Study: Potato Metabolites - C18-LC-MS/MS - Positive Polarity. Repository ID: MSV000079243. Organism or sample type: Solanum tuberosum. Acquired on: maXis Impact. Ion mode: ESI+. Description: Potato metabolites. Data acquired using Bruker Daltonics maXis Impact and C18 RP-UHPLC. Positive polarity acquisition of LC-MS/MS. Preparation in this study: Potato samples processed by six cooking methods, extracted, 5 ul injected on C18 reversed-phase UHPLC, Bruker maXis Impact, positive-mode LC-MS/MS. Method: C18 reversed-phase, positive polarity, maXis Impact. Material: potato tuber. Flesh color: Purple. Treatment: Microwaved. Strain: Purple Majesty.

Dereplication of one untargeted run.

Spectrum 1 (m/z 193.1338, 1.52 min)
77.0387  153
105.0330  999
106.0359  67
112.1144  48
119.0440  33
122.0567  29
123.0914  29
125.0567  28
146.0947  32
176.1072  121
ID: Ion C11H17N2O+, likely [M+H]+ of C11H16N2O; structure open.
Peak formulas, by exact mass: 77.0387 C6H5+ loss of C5H12N2O; 105.0330 C7H5O+ loss of C4H12N2; 176.1072 C11H14NO+ loss of NH3

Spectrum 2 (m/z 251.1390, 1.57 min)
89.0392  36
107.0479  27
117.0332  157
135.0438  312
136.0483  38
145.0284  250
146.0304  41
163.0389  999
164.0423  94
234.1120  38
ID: Ion formula C13H19N2O3+; adduct and structure open.
Peak formulas, by exact mass: 117.0332 C8H5O+ loss of C5H14N2O2; 135.0438 C8H7O2+ loss of C5H12N2O; 163.0389 C9H7O3+ loss of C4H12N2

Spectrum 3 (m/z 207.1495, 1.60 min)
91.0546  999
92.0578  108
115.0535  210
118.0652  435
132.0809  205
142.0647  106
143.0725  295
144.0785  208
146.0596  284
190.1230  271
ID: Ion C12H19N2O+, likely [M+H]+ of C12H18N2O; structure open.
Peak formulas, by exact mass: 91.0546 C7H7+ loss of C5H12N2O; 115.0535 C9H7+ loss of C3H12N2O; 118.0652 C8H8N+ loss of C4H11NO; 132.0809 C9H10N+ loss of C3H9NO; 190.1230 C12H16NO+ loss of NH3

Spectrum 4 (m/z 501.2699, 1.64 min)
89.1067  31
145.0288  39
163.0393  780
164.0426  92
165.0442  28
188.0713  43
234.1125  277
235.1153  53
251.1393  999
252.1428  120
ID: Ion formula C26H37N4O6+; adduct and structure open. Likely class: Cinnamic acids and derivatives.
Peak formulas, by exact mass: 163.0393 C9H7O3+; 188.0713 C11H10NO2+; 234.1125 C13H16NO3+; 251.1393 C13H19N2O3+

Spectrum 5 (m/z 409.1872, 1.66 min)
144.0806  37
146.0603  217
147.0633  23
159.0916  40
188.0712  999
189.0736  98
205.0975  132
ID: Ion formula C22H25N4O4+; adduct and structure open. Likely class: Indoles and derivatives.
Peak formulas, by exact mass: 146.0603 C9H8NO+; 188.0712 C11H10NO2+; 205.0975 C11H13N2O2+
Chance of each structure for C11H12N2O2 [2M+H]+: Tryptophan, NC(Cc1c[nH]c2ccccc12)C(=O)O (0.30); none of these (0.70)

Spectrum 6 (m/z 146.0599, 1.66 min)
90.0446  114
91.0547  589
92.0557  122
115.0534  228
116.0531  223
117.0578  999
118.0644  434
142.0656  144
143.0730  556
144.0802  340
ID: Ion formula C9H8NO+; adduct and structure open. May be an in-source fragment.
Peak formulas, by exact mass: 91.0547 C7H7+ loss of C2HNO; 118.0644 C8H8N+ loss of CO

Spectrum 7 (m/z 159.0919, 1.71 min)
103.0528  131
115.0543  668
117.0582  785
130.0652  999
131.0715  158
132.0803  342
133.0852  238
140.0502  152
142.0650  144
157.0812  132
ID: Ion C10H11N2+, likely [M+H]+ of C10H10N2; structure open.
Peak formulas, by exact mass: 103.0528 C8H7+ loss of C2H4N2; 115.0543 C9H7+ loss of CH4N2; 130.0652 C9H8N+ loss of CH3N; 132.0803 C9H10N+ loss of HCN; 142.0650 C10H8N+ loss of NH3
Chance of each structure for C10H10N2 [M+H]+: 1,2,3,4-tetrahydropyrrolo[2,3-b]indole, c1ccc2c3c([nH]c2c1)NCC3 (0.39); 3-(aziridin-2-yl)-1H-indole, c1ccc2c(C3CN3)c[nH]c2c1 (0.10); 2-(1H-indol-3-yl)ethanimine, N=CCc1c[nH]c2ccccc12 (0.06); none of these (0.45)

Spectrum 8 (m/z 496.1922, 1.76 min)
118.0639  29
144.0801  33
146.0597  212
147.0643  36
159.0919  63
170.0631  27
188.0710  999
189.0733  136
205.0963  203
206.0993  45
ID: Ion formula C22H30N3O10+; adduct and structure open.
Peak formulas, by exact mass: 146.0597 C9H8NO+; 159.0919 C10H11N2+; 188.0710 C11H10NO2+; 205.0963 C11H13N2O2+

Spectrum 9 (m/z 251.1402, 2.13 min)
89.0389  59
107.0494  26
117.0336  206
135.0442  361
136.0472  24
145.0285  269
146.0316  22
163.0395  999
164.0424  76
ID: Ion formula C13H19N2O3+; adduct and structure open.
Peak formulas, by exact mass: 89.0389 C7H5+ loss of C6H14N2O3; 117.0336 C8H5O+ loss of C5H14N2O2; 135.0442 C8H7O2+ loss of C5H12N2O; 163.0395 C9H7O3+ loss of C4H12N2

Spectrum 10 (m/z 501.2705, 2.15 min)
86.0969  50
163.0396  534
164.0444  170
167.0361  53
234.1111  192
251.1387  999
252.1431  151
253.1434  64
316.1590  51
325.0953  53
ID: Ion formula C26H37N4O6+; adduct and structure open.
Peak formulas, by exact mass: 86.0969 C5H12N+; 163.0396 C9H7O3+; 251.1387 C13H19N2O3+

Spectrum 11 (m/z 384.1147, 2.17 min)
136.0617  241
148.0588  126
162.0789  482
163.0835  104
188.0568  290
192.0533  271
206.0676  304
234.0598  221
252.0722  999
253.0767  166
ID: Tentative: S-N6-succinyladenosine (C14H17N5O8, [M+H]+), O=C(O)CC(Nc1ncnc2c1ncn2C1OC(CO)C(O)C1O)C(=O)O, or a close isomer.
Peak formulas, by exact mass: 136.0617 C5H6N5+; 188.0568 C8H6N5O+ loss of C6H12O7; 206.0676 C8H8N5O2+ loss of C6H10O6; 234.0598 C8H12NO7+ loss of C6H6N4O; 252.0722 C9H10N5O4+ loss of C5H8O4

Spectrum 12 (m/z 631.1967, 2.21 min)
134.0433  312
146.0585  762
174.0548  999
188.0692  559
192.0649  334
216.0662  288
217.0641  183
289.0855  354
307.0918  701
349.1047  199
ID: Ion C26H35N2O16+, likely [M+H]+ of C26H34N2O16; structure open.
Peak formulas, by exact mass: 174.0548 C10H8NO2+; 188.0692 C11H10NO2+; 192.0649 C10H10NO3+; 216.0662 C12H10NO3+; 217.0641 C16H9O+; 307.0918 C14H15N2O6+; 349.1047 C16H17N2O7+
Chance of each structure for C26H34N2O16 [M+H]+: O=C(O)CC(NC(=O)CC1C(=O)N(C2OC(CO)C(OC3OC(CO)C(O)C(O)C3O)C(O)C2O)c2ccccc21)C(=O)O (0.10); O=C(O)CC(NC(=O)Cc1cn(C2OC(CO)C(O)C(O)C2OC2OC(CO)C(O)C(O)C2O)c2cccc(O)c12)C(=O)O (in silico) (0.03); none of these (0.87)

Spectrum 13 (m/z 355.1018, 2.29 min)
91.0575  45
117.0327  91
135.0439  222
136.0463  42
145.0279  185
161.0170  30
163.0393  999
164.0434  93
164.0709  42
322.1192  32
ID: Ion C16H19O9+, likely [M+H]+ of C16H18O9; structure open.
Peak formulas, by exact mass: 117.0327 C8H5O+; 135.0439 C8H7O2+; 145.0279 C9H5O2+; 163.0393 C9H7O3+ loss of C7H12O6
Chance of each structure for C16H18O9 [M+H]+: 3-O-caffeoyl-2-(2-propyl)-2-hydroxybutanedioic acid, CC(C)C(O)(C(=O)O)C(OC(=O)C=Cc1ccc(O)c(O)c1)C(=O)O (0.09); O=COC1(O)CC(O)C(O)C(OC(=O)C=Cc2ccc(O)c(O)c2)C1 (0.06); Cryptochlorogenic acid, O=C(C=Cc1ccc(O)c(O)c1)OC1C(O)CC(O)(C(=O)O)CC1O (0.05); O=C(C=Cc1ccc(O)c(O)c1)OC1CC(O)CC(O)(C(=O)O)C1O (0.03); none of these (0.77)

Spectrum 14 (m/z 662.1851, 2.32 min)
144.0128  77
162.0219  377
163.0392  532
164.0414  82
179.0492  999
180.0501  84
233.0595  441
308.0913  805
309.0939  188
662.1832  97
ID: Ion formula C26H36N3O15S+; adduct and structure open. Likely class: Carboxylic acids and derivatives.
Peak formulas, by exact mass: 144.0128 CH6NO7+; 162.0219 C5H8NO3S+; 163.0392 C9H7O3+; 662.1832 C26H36N3O15S+ precursor

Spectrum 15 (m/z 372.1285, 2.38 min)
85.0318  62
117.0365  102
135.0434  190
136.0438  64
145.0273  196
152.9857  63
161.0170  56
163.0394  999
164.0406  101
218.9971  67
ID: Ion formula C16H22NO9+; adduct and structure open.
Peak formulas, by exact mass: 135.0434 C8H7O2+; 145.0273 C9H5O2+; 163.0394 C9H7O3+

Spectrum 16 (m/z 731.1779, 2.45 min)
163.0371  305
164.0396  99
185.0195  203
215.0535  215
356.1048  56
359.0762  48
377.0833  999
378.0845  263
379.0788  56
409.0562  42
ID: Ion formula C32H36NaO18+; adduct and structure open. Likely class: Organooxygen compounds.
Peak formulas, by exact mass: 163.0371 C7H8NaO3+; 185.0195 C9H6NaO3+

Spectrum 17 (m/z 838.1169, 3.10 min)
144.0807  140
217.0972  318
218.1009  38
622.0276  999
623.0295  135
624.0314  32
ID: Unassigned.

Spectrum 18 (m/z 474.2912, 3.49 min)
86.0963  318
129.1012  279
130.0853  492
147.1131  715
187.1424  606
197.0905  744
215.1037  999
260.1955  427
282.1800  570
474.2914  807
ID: Ion C21H40N5O7+, likely [M+H]+ of C21H39N5O7; structure open.
Peak formulas, by exact mass: 86.0963 C5H12N+; 129.1012 C6H13N2O+; 130.0853 C6H12NO2+; 147.1131 C6H15N2O2+; 215.1037 C9H15N2O4+; 260.1955 C12H26N3O3+; 282.1800 C14H24N3O3+ loss of C7H16N2O4; 474.2914 C21H40N5O7+ precursor
Chance of each structure for C21H39N5O7 [M+H]+: CC(=O)NC(C)C(=O)NC(C(=O)NC(CC(C)C)C(=O)NC(CCCCN)C(=O)O)C(C)O (in silico) (0.13); none of these (0.87)

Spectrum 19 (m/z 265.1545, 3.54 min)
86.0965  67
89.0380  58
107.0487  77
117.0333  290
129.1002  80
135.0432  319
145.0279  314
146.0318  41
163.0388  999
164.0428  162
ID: Ion C14H21N2O3+, likely [M+H]+ of C14H20N2O3; structure open. Likely class: Cinnamic acids and derivatives.
Peak formulas, by exact mass: 86.0965 C5H12N+ loss of C9H9NO3; 89.0380 C7H5+ loss of C7H16N2O3; 107.0487 C7H7O+ loss of C7H14N2O2; 117.0333 C8H5O+ loss of C6H16N2O2; 135.0432 C8H7O2+ loss of C6H14N2O; 145.0279 C9H5O2+ loss of C5H16N2O; 163.0388 C9H7O3+ loss of C5H14N2
Chance of each structure for C14H20N2O3 [M+H]+: N-(5-aminopentyl)-3-(3,4-dihydroxyphenyl)prop-2-enamide, NCCCCCNC(=O)C=Cc1ccc(O)c(O)c1 (in silico) (0.21); none of these (0.79)

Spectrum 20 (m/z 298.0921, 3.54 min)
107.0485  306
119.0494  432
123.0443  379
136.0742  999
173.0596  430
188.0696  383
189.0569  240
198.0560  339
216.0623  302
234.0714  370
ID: Ion C13H16NO7+, likely [M+H]+ of C13H15NO7; structure open.
Peak formulas, by exact mass: 107.0485 C7H7O+ loss of C6H9NO6; 119.0494 C8H7O+ loss of C5H9NO6; 123.0443 C7H7O2+ loss of C6H9NO5; 173.0596 C11H9O2+ loss of C2H7NO5; 188.0696 C11H10NO2+ loss of C2H6O5; 198.0560 C12H8NO2+ loss of CH8O5
Chance of each structure for C13H15NO7 [M+H]+: O=C(O)CC(O)C(=O)NC(Cc1ccc(O)cc1)C(=O)O (0.39); NC(Cc1ccc(O)cc1)C(=O)OC(=O)CC(O)C(=O)O (0.05); none of these (0.56)
